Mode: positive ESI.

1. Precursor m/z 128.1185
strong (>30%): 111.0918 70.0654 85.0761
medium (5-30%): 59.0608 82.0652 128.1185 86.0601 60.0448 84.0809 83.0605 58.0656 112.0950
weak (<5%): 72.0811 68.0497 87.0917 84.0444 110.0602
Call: Composition C6H14N3+; not identified further. (p = 1.00). Retention 6.6 min.
Fragment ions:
- 128.1185 precursor
- 111.0918 C6H11N2+
- 85.0761 C4H9N2+
- 84.0809 C5H10N+
- 83.0605 C4H7N2+
- 82.0652 C5H8N+
- 70.0654 C4H8N+
- 59.0608 C2H7N2+
- 58.0656 C3H8N+
Candidates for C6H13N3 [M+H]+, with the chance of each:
- 0.10 2-(2-methyl-4,5-dihydroimidazol-1-yl)ethanamine, CC1=NCCN1CCN
- 0.90 none of these

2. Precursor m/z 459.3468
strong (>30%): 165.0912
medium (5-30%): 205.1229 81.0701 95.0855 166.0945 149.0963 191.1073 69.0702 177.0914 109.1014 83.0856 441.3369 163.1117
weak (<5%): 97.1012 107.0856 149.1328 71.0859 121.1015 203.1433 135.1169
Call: Composition C29H47O4+; not identified further. (p = 1.00). Retention 6.7 min.
Fragment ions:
- 441.3369 C29H45O3+
- 205.1229 C13H17O2+
- 191.1073 C12H15O2+
- 177.0914 C11H13O2+
- 165.0912 C10H13O2+
- 163.1117 C11H15O+
- 149.1328 C11H17+
- 149.0963 C10H13O+
- 109.1014 C8H13+
- 107.0856 C8H11+
- 97.1012 C7H13+
- 95.0855 C7H11+
- 83.0856 C6H11+
- 81.0701 C6H9+
- 69.0702 C5H9+

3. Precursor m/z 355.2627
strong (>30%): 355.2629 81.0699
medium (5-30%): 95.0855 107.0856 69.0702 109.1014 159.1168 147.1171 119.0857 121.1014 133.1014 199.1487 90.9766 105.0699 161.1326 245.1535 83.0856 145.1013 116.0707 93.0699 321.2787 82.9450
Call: Composition C24H35O2+; not identified further. Likely class: Steroids and steroid derivatives. (p = 0.99). Retention 6.7 min.
Fragment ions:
- 355.2629 precursor
- 245.1535 C16H21O2+
- 199.1487 C15H19+
- 161.1326 C12H17+
- 159.1168 C12H15+
- 147.1171 C11H15+
- 145.1013 C11H13+
- 133.1014 C10H13+
- 121.1014 C9H13+
- 119.0857 C9H11+
- 109.1014 C8H13+
- 107.0856 C8H11+
- 105.0699 C8H9+
- 95.0855 C7H11+
- 93.0699 C7H9+
- 83.0856 C6H11+
- 81.0699 C6H9+
- 69.0702 C5H9+

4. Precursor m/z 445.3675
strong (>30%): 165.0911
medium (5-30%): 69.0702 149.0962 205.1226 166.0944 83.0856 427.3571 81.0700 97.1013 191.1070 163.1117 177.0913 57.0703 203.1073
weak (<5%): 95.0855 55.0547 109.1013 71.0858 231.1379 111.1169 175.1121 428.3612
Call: Composition C29H49O3+; not identified further. Likely class: Prenol lipids. (p = 1.00). Retention 6.8 min.
Fragment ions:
- 427.3571 C29H47O2+
- 205.1226 C13H17O2+
- 203.1073 C13H15O2+
- 191.1070 C12H15O2+
- 177.0913 C11H13O2+
- 165.0911 C10H13O2+
- 163.1117 C11H15O+
- 149.0962 C10H13O+
- 109.1013 C8H13+
- 97.1013 C7H13+
- 95.0855 C7H11+
- 83.0856 C6H11+
- 81.0700 C6H9+
- 69.0702 C5H9+
- 57.0703 C4H9+
- 55.0547 C4H7+

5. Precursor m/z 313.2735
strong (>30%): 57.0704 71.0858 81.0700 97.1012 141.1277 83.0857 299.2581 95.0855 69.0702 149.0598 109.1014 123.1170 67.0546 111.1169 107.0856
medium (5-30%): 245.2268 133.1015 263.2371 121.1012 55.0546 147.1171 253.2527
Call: Composition C19H37O3+; not identified further. Likely class: Fatty Acyls. (p = 1.00). Retention 6.9 min.
Fragment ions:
- 299.2581 C18H35O3+
- 263.2371 C18H31O+
- 253.2527 C17H33O+
- 245.2268 C18H29+
- 147.1171 C11H15+
- 141.1277 C9H17O+
- 133.1015 C10H13+
- 123.1170 C9H15+
- 121.1012 C9H13+
- 111.1169 C8H15+
- 109.1014 C8H13+
- 107.0856 C8H11+
- 97.1012 C7H13+
- 95.0855 C7H11+
- 83.0857 C6H11+
- 81.0700 C6H9+
- 71.0858 C5H11+
- 69.0702 C5H9+
- 67.0546 C5H7+
- 57.0704 C4H9+
- 55.0546 C4H7+

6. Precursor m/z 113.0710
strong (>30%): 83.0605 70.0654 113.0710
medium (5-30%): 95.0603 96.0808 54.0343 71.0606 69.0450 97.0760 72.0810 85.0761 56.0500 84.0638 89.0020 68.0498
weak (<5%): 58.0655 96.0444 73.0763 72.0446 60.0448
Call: Likely formula C5H8N2O ([M+H]+, ion C5H9N2O+). (p = 0.77). Retention 6.9 min.
Fragment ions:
- 113.0710 precursor
- 96.0444 C5H6NO+
- 95.0603 C5H7N2+
- 85.0761 C4H9N2+
- 83.0605 C4H7N2+
- 71.0606 C3H7N2+
- 70.0654 C4H8N+
- 69.0450 C3H5N2+
- 68.0498 C4H6N+
- 58.0655 C3H8N+
- 56.0500 C3H6N+
- 54.0343 C3H4N+

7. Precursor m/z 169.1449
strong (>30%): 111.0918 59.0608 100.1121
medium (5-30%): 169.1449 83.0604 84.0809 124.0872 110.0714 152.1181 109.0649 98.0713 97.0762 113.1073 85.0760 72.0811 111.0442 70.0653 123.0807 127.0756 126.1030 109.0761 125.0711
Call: Likely formula C8H16N4 ([M+H]+, ion C8H17N4+). (p = 0.81). Retention 7.0 min.
Fragment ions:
- 169.1449 precursor
- 152.1181 C8H14N3+
- 126.1030 C6H12N3+
- 124.0872 C6H10N3+
- 113.1073 C6H13N2+
- 111.0918 C6H11N2+
- 110.0714 C5H8N3+
- 109.0761 C6H9N2+
- 100.1121 C6H14N+
- 98.0713 C4H8N3+
- 97.0762 C5H9N2+
- 85.0760 C4H9N2+
- 84.0809 C5H10N+
- 83.0604 C4H7N2+
- 72.0811 C4H10N+
- 70.0653 C4H8N+
- 59.0608 C2H7N2+

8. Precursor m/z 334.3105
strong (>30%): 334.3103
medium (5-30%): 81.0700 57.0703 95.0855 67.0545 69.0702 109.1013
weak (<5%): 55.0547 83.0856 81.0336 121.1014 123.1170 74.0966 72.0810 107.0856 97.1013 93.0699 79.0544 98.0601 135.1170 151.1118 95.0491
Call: Composition C22H40NO+; not identified further. (p = 1.00). Retention 7.1 min.
Fragment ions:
- 334.3103 precursor
- 151.1118 C10H15O+
- 135.1170 C10H15+
- 123.1170 C9H15+
- 121.1014 C9H13+
- 109.1013 C8H13+
- 107.0856 C8H11+
- 98.0601 C5H8NO+
- 97.1013 C7H13+
- 95.0855 C7H11+
- 95.0491 C6H7O+
- 93.0699 C7H9+
- 83.0856 C6H11+
- 81.0700 C6H9+
- 81.0336 C5H5O+
- 79.0544 C6H7+
- 74.0966 C4H12N+
- 72.0810 C4H10N+
- 69.0702 C5H9+
- 67.0545 C5H7+
- 57.0703 C4H9+
- 55.0547 C4H7+

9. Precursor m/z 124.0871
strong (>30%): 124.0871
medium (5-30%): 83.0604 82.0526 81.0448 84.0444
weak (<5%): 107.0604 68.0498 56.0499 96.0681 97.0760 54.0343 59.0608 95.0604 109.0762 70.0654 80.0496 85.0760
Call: Composition C6H10N3+; not identified further. (p = 1.00). Retention 7.1 min.
Fragment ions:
- 124.0871 precursor
- 107.0604 C6H7N2+
- 97.0760 C5H9N2+
- 95.0604 C5H7N2+
- 83.0604 C4H7N2+
- 81.0448 C4H5N2+
- 80.0496 C5H6N+
- 70.0654 C4H8N+
- 68.0498 C4H6N+
- 59.0608 C2H7N2+
- 56.0499 C3H6N+
- 54.0343 C3H4N+

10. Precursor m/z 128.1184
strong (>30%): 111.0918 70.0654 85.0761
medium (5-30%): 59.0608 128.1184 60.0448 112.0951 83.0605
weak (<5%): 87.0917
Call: Composition C6H14N3+; not identified further. (p = 1.00). Retention 7.2 min.
Fragment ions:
- 128.1184 precursor
- 111.0918 C6H11N2+
- 85.0761 C4H9N2+
- 83.0605 C4H7N2+
- 70.0654 C4H8N+
- 59.0608 C2H7N2+
Candidates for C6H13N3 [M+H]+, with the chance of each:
- 0.10 2-(2-methyl-4,5-dihydroimidazol-1-yl)ethanamine, CC1=NCCN1CCN
- 0.90 none of these

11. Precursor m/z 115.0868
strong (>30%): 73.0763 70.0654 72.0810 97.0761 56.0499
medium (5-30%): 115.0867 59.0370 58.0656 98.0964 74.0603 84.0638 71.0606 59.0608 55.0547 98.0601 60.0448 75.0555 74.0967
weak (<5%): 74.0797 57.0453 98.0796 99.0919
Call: Likely formula C5H10N2O ([M+H]+, ion C5H11N2O+). (p = 0.91). Retention 7.2 min.
Fragment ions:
- 115.0867 precursor
- 98.0601 C5H8NO+
- 97.0761 C5H9N2+
- 75.0555 C2H7N2O+
- 74.0603 C3H8NO+
- 73.0763 C3H9N2+
- 72.0810 C4H10N+
- 71.0606 C3H7N2+
- 70.0654 C4H8N+
- 60.0448 C2H6NO+
- 59.0608 C2H7N2+
- 58.0656 C3H8N+
- 56.0499 C3H6N+
- 55.0547 C4H7+

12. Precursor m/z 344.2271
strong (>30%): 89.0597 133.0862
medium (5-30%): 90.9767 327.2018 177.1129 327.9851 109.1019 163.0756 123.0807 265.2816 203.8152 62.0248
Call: heptaethylene glycol, OCCOCCOCCOCCOCCOCCOCCO or a close isomer (C14H30O8, [M+NH4]+). (p = 0.93). Retention 7.2 min.
Fragment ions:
- 327.2018 C14H31O8+
- 177.1129 C8H17O4+
- 163.0756 C10H11O2+
- 133.0862 C6H13O3+
- 123.0807 C8H11O+
- 109.1019 C8H13+
- 89.0597 C4H9O2+
Candidates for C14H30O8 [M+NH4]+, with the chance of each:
- 0.46 heptaethylene glycol, OCCOCCOCCOCCOCCOCCOCCO
- 0.54 none of these

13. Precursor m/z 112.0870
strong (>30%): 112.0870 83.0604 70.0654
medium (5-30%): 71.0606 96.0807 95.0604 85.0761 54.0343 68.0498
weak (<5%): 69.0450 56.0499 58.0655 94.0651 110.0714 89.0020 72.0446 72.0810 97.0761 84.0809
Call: Composition C5H10N3+; not identified further. (p = 1.00). Retention 7.3 min.
Fragment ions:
- 112.0870 precursor
- 95.0604 C5H7N2+
- 85.0761 C4H9N2+
- 83.0604 C4H7N2+
- 71.0606 C3H7N2+
- 70.0654 C4H8N+
- 69.0450 C3H5N2+
- 68.0498 C4H6N+
- 58.0655 C3H8N+
- 56.0499 C3H6N+
- 54.0343 C3H4N+

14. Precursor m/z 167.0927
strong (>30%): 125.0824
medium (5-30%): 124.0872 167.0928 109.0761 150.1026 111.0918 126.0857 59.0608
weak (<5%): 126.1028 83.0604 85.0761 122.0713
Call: Composition C7H11N4O+; not identified further. (p = 0.98). Retention 7.3 min.
Fragment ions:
- 167.0928 precursor
- 125.0824 C5H9N4+
- 124.0872 C6H10N3+
- 111.0918 C6H11N2+
- 109.0761 C6H9N2+
- 85.0761 C4H9N2+
- 83.0604 C4H7N2+
- 59.0608 C2H7N2+

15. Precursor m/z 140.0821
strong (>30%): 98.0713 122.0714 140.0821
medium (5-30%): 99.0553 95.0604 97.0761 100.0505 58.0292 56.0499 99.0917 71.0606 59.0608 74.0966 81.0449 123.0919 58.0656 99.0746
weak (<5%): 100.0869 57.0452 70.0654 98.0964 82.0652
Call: Likely formula C6H9N3O ([M+H]+, ion C6H10N3O+). (p = 0.84). Retention 7.3 min.
Fragment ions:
- 140.0821 precursor
- 122.0714 C6H8N3+
- 100.0505 C3H6N3O+
- 99.0553 C4H7N2O+
- 98.0713 C4H8N3+
- 97.0761 C5H9N2+
- 95.0604 C5H7N2+
- 81.0449 C4H5N2+
- 71.0606 C3H7N2+
- 70.0654 C4H8N+
- 59.0608 C2H7N2+
- 58.0656 C3H8N+
- 58.0292 C2H4NO+
- 57.0452 C2H5N2+
- 56.0499 C3H6N+

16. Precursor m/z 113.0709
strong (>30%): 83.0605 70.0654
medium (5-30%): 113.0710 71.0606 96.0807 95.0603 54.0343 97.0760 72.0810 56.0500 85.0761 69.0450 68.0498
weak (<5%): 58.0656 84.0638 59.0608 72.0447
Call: Likely formula C5H8N2O ([M+H]+, ion C5H9N2O+). (p = 0.77). Retention 7.3 min.
Fragment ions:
- 113.0710 precursor
- 95.0603 C5H7N2+
- 85.0761 C4H9N2+
- 83.0605 C4H7N2+
- 71.0606 C3H7N2+
- 70.0654 C4H8N+
- 69.0450 C3H5N2+
- 68.0498 C4H6N+
- 58.0656 C3H8N+
- 56.0500 C3H6N+
- 54.0343 C3H4N+

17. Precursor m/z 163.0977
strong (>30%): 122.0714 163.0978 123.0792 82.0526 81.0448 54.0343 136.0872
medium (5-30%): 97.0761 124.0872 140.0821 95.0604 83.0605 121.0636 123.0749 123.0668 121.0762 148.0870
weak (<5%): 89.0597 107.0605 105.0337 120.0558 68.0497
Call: Composition C8H11N4+; not identified further. (p = 1.00). Retention 7.3 min.
Fragment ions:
- 163.0978 precursor
- 136.0872 C7H10N3+
- 124.0872 C6H10N3+
- 123.0792 C6H9N3+•
- 123.0668 C5H7N4+
- 122.0714 C6H8N3+
- 121.0762 C7H9N2+
- 107.0605 C6H7N2+
- 97.0761 C5H9N2+
- 95.0604 C5H7N2+
- 83.0605 C4H7N2+
- 81.0448 C4H5N2+
- 54.0343 C3H4N+

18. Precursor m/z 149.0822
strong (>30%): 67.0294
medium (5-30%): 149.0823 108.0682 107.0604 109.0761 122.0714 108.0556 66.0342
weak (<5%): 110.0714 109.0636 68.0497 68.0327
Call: Composition C7H9N4+; not identified further. (p = 1.00). Retention 7.3 min.
Fragment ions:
- 149.0823 precursor
- 122.0714 C6H8N3+
- 109.0761 C6H9N2+
- 108.0682 C6H8N2+•
- 108.0556 C5H6N3+
- 107.0604 C6H7N2+
- 67.0294 C3H3N2+
- 66.0342 C4H4N+

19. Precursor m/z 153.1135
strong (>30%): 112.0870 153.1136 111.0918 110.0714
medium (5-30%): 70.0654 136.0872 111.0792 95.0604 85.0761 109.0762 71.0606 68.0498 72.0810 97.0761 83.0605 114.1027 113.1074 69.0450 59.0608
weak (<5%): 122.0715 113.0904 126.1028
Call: Composition C7H13N4+; not identified further. (p = 0.98). Retention 7.3 min.
Fragment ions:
- 153.1136 precursor
- 136.0872 C7H10N3+
- 122.0715 C6H8N3+
- 114.1027 C5H12N3+
- 113.1074 C6H13N2+
- 112.0870 C5H10N3+
- 111.0918 C6H11N2+
- 110.0714 C5H8N3+
- 109.0762 C6H9N2+
- 97.0761 C5H9N2+
- 95.0604 C5H7N2+
- 85.0761 C4H9N2+
- 83.0605 C4H7N2+
- 72.0810 C4H10N+
- 71.0606 C3H7N2+
- 70.0654 C4H8N+
- 69.0450 C3H5N2+
- 68.0498 C4H6N+
- 59.0608 C2H7N2+

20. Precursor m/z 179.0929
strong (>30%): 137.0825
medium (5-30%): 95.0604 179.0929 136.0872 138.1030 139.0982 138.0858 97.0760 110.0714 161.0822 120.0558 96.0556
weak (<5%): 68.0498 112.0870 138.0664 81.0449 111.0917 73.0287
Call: Composition C8H11N4O+; not identified further. (p = 0.96). Retention 7.3 min.
Fragment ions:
- 179.0929 precursor
- 161.0822 C8H9N4+
- 137.0825 C6H9N4+
- 136.0872 C7H10N3+
- 120.0558 C6H6N3+
- 112.0870 C5H10N3+
- 110.0714 C5H8N3+
- 97.0760 C5H9N2+
- 96.0556 C4H6N3+
- 95.0604 C5H7N2+
- 68.0498 C4H6N+

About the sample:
Source: Homo sapiens
Acquired on: Q Exactive
Study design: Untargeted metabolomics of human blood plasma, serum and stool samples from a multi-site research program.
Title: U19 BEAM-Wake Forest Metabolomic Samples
